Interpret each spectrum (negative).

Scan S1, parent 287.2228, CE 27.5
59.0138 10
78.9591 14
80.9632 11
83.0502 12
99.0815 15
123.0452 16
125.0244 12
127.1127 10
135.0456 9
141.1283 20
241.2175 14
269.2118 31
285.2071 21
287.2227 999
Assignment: Ion formula C16H31O4-; adduct and structure open. Likely class: Fatty Acyls. (p = 1.00).

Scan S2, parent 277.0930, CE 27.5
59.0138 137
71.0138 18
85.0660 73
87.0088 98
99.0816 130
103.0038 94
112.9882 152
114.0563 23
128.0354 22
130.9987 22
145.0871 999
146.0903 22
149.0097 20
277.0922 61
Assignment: C11H17O8-; most likely C11H18O8 as [M-H]-. No structure assigned. (p = 0.99).
Candidates for C11H18O8 [M-H]-, with the chance of each: CCCCC(O)CC(=O)OC(C(=O)O)C(O)C(=O)O (in silico) (0.12); CC(CCCCC(=O)O)OC(=O)C(O)C(O)C(=O)O (in silico) (0.10); none of these (0.78)

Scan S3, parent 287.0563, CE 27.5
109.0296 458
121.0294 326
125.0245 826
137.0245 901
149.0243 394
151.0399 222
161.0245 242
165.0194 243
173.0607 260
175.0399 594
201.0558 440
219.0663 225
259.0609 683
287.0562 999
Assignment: Ion formula C15H11O6-; adduct and structure open. (p = 1.00).

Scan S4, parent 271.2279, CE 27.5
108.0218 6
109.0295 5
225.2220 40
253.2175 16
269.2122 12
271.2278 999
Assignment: Ion formula C16H31O3-; adduct and structure open. Likely class: Fatty Acyls. (p = 1.00).

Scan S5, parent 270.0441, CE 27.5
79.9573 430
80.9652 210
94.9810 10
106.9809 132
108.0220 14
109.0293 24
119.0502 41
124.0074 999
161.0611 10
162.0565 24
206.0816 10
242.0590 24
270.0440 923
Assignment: C11H12NO5S-; most likely C11H13NO5S as [M-H]-. No structure assigned. (p = 0.98).

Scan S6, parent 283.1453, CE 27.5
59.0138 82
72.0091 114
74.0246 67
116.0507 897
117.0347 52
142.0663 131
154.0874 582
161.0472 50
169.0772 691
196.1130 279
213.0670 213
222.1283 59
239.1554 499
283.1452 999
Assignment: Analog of Tetrahydroharman-3-carboxylic acid (CC1NC(C(=O)O)Cc2c1[nH]c1ccccc21); mass difference +54.0470, +C4H6. (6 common, 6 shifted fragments) Likely C17H20N2O2, observed as [M-H]-. The scaffold is a hypothesis. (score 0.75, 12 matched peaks).

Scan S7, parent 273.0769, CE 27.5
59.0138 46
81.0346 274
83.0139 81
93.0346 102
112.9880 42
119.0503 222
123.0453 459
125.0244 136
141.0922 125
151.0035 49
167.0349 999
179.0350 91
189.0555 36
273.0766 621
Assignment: Level 2: phloretin | C15H14O5 | [M-H]- | O=C(CCc1ccc(O)cc1)c1c(O)cc(O)cc1O. Compound class: Phenylpropanoids and polyketides > Linear 1,3-diarylpropanoids.

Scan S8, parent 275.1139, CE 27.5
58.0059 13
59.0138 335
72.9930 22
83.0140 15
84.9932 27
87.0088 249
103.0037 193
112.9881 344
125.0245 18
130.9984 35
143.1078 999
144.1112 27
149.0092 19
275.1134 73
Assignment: C12H19O7-; most likely C12H20O7 as [M-H]-. No structure assigned. (p = 0.99).
Candidates for C12H20O7 [M-H]-, with the chance of each: 2,3-dihydroxy-4-octanoyloxy-4-oxobutanoic acid, CCCCCCCC(=O)OC(=O)C(O)C(O)C(=O)O (0.36); 2-hydroxy-3-octanoyloxybutanedioic acid, CCCCCCCC(=O)OC(C(=O)O)C(O)C(=O)O (in silico) (0.08); none of these (0.56)

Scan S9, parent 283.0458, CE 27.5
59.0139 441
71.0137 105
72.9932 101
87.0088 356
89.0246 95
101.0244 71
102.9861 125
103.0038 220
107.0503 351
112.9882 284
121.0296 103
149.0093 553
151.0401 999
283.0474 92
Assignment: C12H11O8-; most likely C12H12O8 as [M-H]-. No structure assigned. (p = 1.00).
Candidates for C12H12O8 [M-H]-, with the chance of each: O=C(Cc1ccc(O)cc1)OC(C(=O)O)C(O)C(=O)O (in silico) (0.13); O=C(OC(C(=O)O)C(O)C(=O)O)C(O)c1ccccc1 (0.05); none of these (0.82)

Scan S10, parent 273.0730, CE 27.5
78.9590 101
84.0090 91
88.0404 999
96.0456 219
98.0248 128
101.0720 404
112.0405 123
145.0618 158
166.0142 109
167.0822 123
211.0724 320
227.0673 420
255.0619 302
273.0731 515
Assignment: Ion formula C10H13N2O7-; adduct and structure open. Likely class: Carboxylic acids and derivatives. (p = 0.96).

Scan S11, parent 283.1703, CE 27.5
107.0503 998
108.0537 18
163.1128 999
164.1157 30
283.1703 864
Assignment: C19H23O2-; most likely C19H24O2 as [M-H]-. No structure assigned. Likely class: Benzene and substituted derivatives. (p = 0.99).
Candidates for C19H24O2 [M-H]-, with the chance of each: Cc1ccc(O)c(Cc2cc(C)cc(C(C)(C)C)c2O)c1 (0.47); none of these (0.53)

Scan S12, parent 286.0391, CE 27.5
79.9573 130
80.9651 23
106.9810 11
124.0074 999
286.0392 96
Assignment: C11H12NO6S-; most likely C11H13NO6S as [M-H]-. No structure assigned. Likely class: Benzene and substituted derivatives. (p = 0.92).

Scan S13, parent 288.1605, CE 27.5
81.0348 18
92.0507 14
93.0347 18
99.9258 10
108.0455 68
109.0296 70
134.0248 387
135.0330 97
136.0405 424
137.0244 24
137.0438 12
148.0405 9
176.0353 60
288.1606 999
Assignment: C17H22NO3-; most likely C17H23NO3 as [M-H]-. No structure assigned. (p = 0.97).

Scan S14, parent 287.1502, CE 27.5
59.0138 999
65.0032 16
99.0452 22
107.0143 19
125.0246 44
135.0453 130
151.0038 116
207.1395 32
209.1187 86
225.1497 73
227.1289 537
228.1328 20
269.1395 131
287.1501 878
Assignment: Ion formula C14H23O6-; adduct and structure open. (p = 1.00).

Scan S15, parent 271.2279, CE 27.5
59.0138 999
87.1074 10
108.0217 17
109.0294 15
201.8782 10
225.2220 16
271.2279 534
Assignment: Ion formula C16H31O3-; adduct and structure open. Likely class: Fatty Acyls. (p = 1.00).

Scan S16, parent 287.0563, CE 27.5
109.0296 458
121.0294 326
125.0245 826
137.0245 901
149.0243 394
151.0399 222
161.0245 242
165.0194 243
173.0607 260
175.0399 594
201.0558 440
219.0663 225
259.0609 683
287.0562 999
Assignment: Ion formula C15H11O6-; adduct and structure open. (p = 1.00).

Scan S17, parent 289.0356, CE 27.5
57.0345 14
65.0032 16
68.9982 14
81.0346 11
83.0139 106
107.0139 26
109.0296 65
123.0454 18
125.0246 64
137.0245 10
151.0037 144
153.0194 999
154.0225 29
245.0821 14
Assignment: C14H9O7-; most likely C14H10O7 as [M-H]-. No structure assigned. (p = 0.99).
Candidates for C14H10O7 [M-H]-, with the chance of each: O=Cc1c(O)cc(O)cc1OC(=O)c1ccc(O)c(O)c1 (in silico) (0.17); none of these (0.83)

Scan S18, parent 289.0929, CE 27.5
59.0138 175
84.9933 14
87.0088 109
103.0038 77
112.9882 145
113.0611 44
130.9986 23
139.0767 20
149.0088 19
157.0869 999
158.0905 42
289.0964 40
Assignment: C12H17O8-; most likely C12H18O8 as [M-H]-. No structure assigned. (p = 0.98).

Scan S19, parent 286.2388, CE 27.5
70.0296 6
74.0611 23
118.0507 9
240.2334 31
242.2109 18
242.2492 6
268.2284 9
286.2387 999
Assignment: Ion formula C16H32NO3-; adduct and structure open. (p = 1.00).

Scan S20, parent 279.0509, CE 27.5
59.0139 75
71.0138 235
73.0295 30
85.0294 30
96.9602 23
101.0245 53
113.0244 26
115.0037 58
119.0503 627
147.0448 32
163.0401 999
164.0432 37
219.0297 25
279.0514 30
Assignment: C13H11O7-; most likely C13H12O7 as [M-H]-. No structure assigned. Likely class: Cinnamic acids and derivatives. (p = 0.98).
Candidates for C13H12O7 [M-H]-, with the chance of each: 2-(p-coumaroyl)malic acid, O=C(O)CC(OC(=O)C=Cc1ccc(O)cc1)C(=O)O (0.45); none of these (0.55)

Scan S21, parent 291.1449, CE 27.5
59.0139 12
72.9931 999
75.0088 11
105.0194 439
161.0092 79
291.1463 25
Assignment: Ion formula probably C13H23O7-. (p = 0.78).

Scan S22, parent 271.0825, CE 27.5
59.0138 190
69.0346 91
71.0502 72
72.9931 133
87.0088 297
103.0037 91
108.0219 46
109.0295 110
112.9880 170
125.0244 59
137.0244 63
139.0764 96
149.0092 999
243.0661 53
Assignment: C12H15O7-; most likely C12H16O7 as [M-H]-. No structure assigned. (p = 0.99).

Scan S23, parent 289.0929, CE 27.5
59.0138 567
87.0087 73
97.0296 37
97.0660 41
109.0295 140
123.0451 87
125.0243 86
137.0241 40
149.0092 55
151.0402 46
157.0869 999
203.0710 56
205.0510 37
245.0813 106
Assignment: C12H17O8-; most likely C12H18O8 as [M-H]-. No structure assigned. (p = 0.97).

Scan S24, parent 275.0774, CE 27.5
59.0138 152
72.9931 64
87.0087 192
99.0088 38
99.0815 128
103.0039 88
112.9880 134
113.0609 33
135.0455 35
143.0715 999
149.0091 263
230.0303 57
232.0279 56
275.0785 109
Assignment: C11H15O8-; most likely C11H16O8 as [M-H]-. No structure assigned. (p = 0.98).

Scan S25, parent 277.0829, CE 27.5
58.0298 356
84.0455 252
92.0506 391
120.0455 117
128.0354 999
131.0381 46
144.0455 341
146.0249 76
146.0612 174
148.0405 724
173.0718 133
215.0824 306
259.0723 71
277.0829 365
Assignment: Ion formula C13H13N2O5-; adduct and structure open. (p = 0.99).

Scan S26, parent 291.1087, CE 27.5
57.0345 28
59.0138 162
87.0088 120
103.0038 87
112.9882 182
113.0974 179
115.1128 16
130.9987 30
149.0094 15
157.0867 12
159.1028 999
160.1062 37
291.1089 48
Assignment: Ion formula C12H19O8-; adduct and structure open. (p = 1.00).

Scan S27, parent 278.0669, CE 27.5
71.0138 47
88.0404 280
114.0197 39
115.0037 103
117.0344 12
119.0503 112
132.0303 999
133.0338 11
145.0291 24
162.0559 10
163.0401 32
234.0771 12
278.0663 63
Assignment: C13H12NO6-; most likely C13H13NO6 as [M-H]-. No structure assigned. Likely class: Carboxylic acids and derivatives. (p = 1.00).
Candidates for C13H13NO6 [M-H]-, with the chance of each: N-Coumaroyl-aspartic acid, O=C(O)CC(NC(=O)C=Cc1ccc(O)cc1)C(=O)O (0.48); none of these (0.52)

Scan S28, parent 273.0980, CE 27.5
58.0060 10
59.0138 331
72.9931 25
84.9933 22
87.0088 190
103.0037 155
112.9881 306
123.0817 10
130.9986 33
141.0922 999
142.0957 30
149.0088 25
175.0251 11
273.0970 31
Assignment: C12H17O7-; most likely C12H18O7 as [M-H]-. No structure assigned. (p = 0.99).

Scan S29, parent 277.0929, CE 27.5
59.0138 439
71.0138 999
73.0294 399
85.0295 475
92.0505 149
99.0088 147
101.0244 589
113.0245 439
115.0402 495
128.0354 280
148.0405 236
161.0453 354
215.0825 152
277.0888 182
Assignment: Ion formula C11H17O8-; adduct and structure open. (p = 1.00).

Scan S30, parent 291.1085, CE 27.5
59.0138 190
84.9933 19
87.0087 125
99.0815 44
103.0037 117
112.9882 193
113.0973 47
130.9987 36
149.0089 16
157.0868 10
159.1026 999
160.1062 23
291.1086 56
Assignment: C12H19O8-; most likely C12H20O8 as [M-H]-. No structure assigned. (p = 1.00).

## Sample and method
Source given for the study: Tamarindus indica
Instrument: Q Exactive
Study: Reference metabolome of Tamarindus indica, several tissues, redundant spectra removed
